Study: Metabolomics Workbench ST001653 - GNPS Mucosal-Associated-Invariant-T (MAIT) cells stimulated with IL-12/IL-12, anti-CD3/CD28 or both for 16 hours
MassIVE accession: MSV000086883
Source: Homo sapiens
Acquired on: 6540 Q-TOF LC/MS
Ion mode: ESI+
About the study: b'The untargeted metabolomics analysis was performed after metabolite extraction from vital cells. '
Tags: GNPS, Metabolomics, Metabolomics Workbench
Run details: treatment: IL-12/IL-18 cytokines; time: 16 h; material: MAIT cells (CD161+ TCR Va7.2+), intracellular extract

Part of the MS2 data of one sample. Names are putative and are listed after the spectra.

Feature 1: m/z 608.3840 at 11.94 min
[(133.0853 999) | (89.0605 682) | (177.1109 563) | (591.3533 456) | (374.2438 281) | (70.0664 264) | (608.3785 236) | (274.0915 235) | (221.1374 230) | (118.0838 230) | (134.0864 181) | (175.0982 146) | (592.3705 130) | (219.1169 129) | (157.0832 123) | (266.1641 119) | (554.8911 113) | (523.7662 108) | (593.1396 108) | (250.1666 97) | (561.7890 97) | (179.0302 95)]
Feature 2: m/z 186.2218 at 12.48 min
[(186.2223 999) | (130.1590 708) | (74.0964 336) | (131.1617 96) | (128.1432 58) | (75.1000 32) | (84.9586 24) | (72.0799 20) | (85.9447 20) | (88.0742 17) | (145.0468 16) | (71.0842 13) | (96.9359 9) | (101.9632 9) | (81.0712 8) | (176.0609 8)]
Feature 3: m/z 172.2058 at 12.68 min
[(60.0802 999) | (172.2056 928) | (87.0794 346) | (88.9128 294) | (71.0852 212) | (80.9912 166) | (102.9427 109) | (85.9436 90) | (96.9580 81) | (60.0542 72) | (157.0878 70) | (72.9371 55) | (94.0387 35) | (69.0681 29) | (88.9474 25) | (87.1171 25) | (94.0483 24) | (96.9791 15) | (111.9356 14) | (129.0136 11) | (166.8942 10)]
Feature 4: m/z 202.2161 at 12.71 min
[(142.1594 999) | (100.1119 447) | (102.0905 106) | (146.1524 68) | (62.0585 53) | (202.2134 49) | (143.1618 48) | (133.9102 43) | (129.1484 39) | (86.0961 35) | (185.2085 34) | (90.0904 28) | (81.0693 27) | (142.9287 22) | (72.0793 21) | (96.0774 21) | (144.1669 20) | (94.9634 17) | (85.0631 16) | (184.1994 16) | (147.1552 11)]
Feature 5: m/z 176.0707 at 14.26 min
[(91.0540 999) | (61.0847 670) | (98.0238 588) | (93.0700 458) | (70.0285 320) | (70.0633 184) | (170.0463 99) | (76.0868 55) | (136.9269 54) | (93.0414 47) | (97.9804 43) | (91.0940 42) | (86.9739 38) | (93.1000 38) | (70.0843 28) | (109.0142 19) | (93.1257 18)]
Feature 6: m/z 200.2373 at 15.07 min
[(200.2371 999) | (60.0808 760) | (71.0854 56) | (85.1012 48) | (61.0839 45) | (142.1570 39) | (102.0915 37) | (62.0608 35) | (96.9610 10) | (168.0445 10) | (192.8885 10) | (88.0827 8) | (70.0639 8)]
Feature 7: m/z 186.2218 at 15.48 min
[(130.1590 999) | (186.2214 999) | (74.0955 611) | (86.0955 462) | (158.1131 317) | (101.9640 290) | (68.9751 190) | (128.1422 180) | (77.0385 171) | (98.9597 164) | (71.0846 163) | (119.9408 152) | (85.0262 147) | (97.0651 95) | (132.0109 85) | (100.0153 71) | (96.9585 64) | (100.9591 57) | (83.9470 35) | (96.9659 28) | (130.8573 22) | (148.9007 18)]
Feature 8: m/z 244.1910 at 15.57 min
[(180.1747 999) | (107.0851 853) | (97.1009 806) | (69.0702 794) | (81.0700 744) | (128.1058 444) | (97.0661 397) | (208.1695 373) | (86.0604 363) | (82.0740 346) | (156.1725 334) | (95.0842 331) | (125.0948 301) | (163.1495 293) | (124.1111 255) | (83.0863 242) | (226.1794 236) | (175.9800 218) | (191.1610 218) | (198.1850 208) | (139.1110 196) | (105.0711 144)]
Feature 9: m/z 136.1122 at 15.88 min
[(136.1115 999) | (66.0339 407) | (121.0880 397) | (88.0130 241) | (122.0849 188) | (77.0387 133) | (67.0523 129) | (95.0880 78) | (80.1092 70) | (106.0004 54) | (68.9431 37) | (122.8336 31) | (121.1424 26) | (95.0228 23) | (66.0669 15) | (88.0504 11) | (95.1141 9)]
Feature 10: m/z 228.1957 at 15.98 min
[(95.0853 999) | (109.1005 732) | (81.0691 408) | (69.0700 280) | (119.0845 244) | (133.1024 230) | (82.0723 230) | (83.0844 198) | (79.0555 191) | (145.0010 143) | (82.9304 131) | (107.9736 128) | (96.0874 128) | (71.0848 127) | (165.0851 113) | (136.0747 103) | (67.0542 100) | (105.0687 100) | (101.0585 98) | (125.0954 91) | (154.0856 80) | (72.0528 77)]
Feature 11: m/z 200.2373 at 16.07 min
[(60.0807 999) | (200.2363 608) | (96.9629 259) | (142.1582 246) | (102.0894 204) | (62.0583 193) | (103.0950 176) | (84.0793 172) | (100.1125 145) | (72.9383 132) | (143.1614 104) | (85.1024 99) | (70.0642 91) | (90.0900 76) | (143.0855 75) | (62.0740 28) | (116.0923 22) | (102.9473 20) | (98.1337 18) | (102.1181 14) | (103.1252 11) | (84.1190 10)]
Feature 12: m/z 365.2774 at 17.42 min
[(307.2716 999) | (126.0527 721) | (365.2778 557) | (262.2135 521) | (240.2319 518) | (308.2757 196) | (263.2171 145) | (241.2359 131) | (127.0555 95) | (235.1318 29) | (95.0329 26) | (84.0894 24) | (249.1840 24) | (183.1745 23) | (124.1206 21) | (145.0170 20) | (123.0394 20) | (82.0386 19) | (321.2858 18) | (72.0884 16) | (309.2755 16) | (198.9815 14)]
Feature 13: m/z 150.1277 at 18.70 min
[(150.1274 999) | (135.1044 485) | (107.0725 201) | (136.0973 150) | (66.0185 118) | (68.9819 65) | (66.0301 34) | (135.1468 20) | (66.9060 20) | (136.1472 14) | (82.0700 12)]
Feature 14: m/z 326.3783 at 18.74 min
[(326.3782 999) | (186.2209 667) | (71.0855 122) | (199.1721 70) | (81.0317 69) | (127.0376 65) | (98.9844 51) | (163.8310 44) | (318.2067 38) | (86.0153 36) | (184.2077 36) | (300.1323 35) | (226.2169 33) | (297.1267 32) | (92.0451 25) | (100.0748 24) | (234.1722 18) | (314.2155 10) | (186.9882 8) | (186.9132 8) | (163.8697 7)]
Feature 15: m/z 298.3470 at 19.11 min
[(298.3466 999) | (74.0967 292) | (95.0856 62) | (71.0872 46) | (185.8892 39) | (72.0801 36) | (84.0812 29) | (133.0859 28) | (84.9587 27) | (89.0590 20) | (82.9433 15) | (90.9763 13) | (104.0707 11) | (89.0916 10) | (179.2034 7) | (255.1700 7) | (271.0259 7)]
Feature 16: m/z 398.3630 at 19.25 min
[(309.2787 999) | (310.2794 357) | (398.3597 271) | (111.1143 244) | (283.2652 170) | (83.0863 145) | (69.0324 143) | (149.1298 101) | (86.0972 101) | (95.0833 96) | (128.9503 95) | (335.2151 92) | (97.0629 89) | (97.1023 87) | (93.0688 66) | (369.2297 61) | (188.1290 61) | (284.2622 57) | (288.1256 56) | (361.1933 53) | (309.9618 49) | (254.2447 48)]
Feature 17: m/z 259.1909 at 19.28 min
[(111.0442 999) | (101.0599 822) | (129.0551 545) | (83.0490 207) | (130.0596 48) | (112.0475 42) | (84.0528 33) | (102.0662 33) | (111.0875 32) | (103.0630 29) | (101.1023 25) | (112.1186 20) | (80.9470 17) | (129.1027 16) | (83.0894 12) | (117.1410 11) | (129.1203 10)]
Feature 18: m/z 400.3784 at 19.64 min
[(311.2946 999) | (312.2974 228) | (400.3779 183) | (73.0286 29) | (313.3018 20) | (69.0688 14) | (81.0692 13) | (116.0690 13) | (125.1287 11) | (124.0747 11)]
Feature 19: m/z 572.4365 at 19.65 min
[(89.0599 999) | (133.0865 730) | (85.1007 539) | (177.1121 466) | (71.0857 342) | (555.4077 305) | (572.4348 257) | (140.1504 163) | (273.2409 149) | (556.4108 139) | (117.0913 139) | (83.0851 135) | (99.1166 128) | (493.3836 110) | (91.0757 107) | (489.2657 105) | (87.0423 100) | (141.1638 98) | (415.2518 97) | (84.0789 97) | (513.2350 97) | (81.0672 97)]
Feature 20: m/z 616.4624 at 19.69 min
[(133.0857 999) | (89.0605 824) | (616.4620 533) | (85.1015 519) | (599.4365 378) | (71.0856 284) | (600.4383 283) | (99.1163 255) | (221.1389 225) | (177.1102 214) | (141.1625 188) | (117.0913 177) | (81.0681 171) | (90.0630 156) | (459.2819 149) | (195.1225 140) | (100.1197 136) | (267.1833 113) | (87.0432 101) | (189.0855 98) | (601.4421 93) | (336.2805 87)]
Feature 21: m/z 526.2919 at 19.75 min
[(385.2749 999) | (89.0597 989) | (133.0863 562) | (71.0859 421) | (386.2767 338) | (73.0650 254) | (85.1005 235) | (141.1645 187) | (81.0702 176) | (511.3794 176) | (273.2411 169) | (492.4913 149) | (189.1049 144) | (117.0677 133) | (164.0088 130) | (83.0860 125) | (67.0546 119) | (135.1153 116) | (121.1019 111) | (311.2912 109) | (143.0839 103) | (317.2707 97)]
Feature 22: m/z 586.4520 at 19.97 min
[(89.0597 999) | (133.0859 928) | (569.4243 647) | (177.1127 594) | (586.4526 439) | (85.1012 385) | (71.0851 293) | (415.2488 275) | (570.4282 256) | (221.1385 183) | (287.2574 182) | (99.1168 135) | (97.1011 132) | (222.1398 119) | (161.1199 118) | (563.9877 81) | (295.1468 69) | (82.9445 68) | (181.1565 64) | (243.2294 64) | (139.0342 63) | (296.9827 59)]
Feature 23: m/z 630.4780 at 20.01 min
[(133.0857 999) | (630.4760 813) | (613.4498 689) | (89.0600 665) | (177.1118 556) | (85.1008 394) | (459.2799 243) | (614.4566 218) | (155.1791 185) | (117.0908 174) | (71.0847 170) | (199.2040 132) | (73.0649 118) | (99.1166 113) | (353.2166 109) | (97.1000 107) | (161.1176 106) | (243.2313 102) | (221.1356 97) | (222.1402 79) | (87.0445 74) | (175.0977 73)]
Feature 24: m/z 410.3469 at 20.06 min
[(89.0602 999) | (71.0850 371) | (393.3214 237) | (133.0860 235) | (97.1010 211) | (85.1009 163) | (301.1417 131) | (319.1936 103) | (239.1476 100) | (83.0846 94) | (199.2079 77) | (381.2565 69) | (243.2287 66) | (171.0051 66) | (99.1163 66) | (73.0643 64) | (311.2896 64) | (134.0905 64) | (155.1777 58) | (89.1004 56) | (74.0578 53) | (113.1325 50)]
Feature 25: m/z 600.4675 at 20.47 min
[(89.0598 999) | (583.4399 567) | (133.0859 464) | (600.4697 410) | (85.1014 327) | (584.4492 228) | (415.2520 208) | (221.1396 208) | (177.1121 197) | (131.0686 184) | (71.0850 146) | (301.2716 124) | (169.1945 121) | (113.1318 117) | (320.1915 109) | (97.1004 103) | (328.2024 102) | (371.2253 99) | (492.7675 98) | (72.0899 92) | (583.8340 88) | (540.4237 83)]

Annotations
1 (608.3840): Ion formula C26H58NO14+; adduct and structure open. Likely class: Organooxygen compounds.
2 (186.2218): Ion formula C12H28N+; adduct and structure open. Likely class: Organonitrogen compounds.
3 (172.2058): C11H26N+; most likely C11H25N as [M+H]+. No structure assigned. Likely class: Organonitrogen compounds.
Structure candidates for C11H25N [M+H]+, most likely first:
46% Iproheptine, CC(C)CCCC(C)NC(C)C
54% none of these
4 (202.2161): C12H28NO+; most likely C12H27NO as [M+H]+. No structure assigned. Likely class: Organonitrogen compounds.
Structure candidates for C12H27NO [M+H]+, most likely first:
11% 4-(dibutylamino)butan-2-ol, CCCCN(CCCC)CCC(C)O (in silico)
89% none of these
5 (176.0707): C10H10NO2+; most likely C10H9NO2 as [M+H]+. No structure assigned.
Structure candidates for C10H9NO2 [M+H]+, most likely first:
6% 2-benzyl-1,3-oxazol-4-ol, Oc1coc(Cc2ccccc2)n1
5% 2-benzyl-1,2-oxazol-5-one, O=c1ccn(Cc2ccccc2)o1
89% none of these
6 (200.2373): C13H30N+; most likely C13H30N as [M]+. No structure assigned. Likely class: Organonitrogen compounds.
Structure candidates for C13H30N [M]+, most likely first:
46% decyltrimethylammonium ion, CCCCCCCCCC[N+](C)(C)C
54% none of these
7 (186.2218): Ion formula C12H28N+; adduct and structure open. Likely class: Organonitrogen compounds.
8 (244.1910): Ion formula C13H26NO3+; adduct and structure open.
9 (136.1122): Ion formula C9H14N+; adduct and structure open.
10 (228.1957): Ion formula C13H26NO2+; adduct and structure open.
11 (200.2373): Ion formula C13H30N+; adduct and structure open. Likely class: Organonitrogen compounds.
Structure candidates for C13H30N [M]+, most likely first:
33% decyltrimethylammonium ion, CCCCCCCCCC[N+](C)(C)C
67% none of these
12 (365.2774): Fragments: 307.2716 C17H36N2NaO+, 262.2135 C15H29NNaO+, 126.0527 C4H9NNaO2+. Lauramidopropyl betaine, CCCCCCCCCCCC(=O)NCCC[N+](C)(C)CC(=O)[O-] or a close isomer (C19H38N2O3, [M+Na]+). Likely class: Carboxylic acids and derivatives.
Structure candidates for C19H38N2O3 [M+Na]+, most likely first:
91% Lauramidopropyl betaine, CCCCCCCCCCCC(=O)NCCC[N+](C)(C)CC(=O)[O-]
9% none of these
13 (150.1277): Ion formula C10H16N+; adduct and structure open.
14 (326.3783): Fragment formulas: 186.2209 C12H28N+, 71.0855 C5H11+. Didecyl-dimethylammonium, CCCCCCCCCC[N+](C)(C)CCCCCCCCCC or a close isomer (C22H48N, [M]+). Likely class: Organonitrogen compounds.
Structure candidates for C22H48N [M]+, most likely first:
43% Didecyl-dimethylammonium, CCCCCCCCCC[N+](C)(C)CCCCCCCCCC
57% none of these
15 (298.3470): Ion formula C20H44N+; adduct and structure open. Likely class: Organonitrogen compounds.
16 (398.3630): Ion formula C24H48NO3+; adduct and structure open.
17 (259.1909): C14H27O4+; most likely C14H26O4 as [M+H]+. No structure assigned. Likely class: Fatty Acyls.
Structure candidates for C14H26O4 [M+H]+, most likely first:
25% Diisobutyl adipate, CC(C)COC(=O)CCCCC(=O)OCC(C)C
14% dibutyladipate, CCCCOC(=O)CCCCC(=O)OCCCC
61% none of these
18 (400.3784): Ion formula C24H50NO3+; adduct and structure open.
Structure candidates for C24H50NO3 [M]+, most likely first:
42% 2-hydroxyethyl-dimethyl-(2-octadecanoyloxyethyl)azanium, CCCCCCCCCCCCCCCCCC(=O)OCC[N+](C)(C)CCO
58% none of these
19 (572.4365): Ion formula C28H62NO10+; adduct and structure open. Likely class: Organooxygen compounds.
20 (616.4624): C30H66NO11+; most likely C30H62O11 as [M+NH4]+. No structure assigned. Likely class: Organooxygen compounds.
Structure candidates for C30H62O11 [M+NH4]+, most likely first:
46% CCCCCCCCCCOCCOCCOCCOCCOCCOCCOCCOCCOCCOCCO
54% none of these
21 (526.2919): lysophosphatidylethanolamine; LPE 22:6; C27H44NO7P; [M+H]+. Double-bond position and branching are not determined.
22 (586.4520): C29H64NO10+; most likely C29H60O10 as [M+NH4]+. No structure assigned. Likely class: Organooxygen compounds.
Structure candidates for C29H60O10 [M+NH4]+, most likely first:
49% CCCCCCCCCCCOCCOCCOCCOCCOCCOCCOCCOCCOCCO
51% none of these
23 (630.4780): C31H68NO11+; most likely C31H64O11 as [M+NH4]+. No structure assigned. Likely class: Organooxygen compounds.
Structure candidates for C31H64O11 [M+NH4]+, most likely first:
48% CCCCCCCCCCCOCCOCCOCCOCCOCCOCCOCCOCCOCCOCCO
52% none of these
24 (410.3469): C21H48NO6+; most likely C21H44O6 as [M+NH4]+. No structure assigned. Likely class: Organooxygen compounds.
Structure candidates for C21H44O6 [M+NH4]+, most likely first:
44% 2-[2-[2-[2-(2-undecoxyethoxy)ethoxy]ethoxy]ethoxy]ethanol, CCCCCCCCCCCOCCOCCOCCOCCOCCO
7% CCCCCCCC(C)CCOCCOCCOCCOCCOCCO
5% CCCCCCC(C)CCCOCCOCCOCCOCCOCCO
5% CCCCCCCCC(C)COCCOCCOCCOCCOCCO
4% CC(C)CCCCCCCCOCCOCCOCCOCCOCCO
35% none of these
25 (600.4675): Peaks explained: 583.4399 C30H63O10+, 133.0859 C6H13O3+, 89.0598 C4H9O2+. Ion formula C30H66NO10+; adduct and structure open. Likely class: Organooxygen compounds.
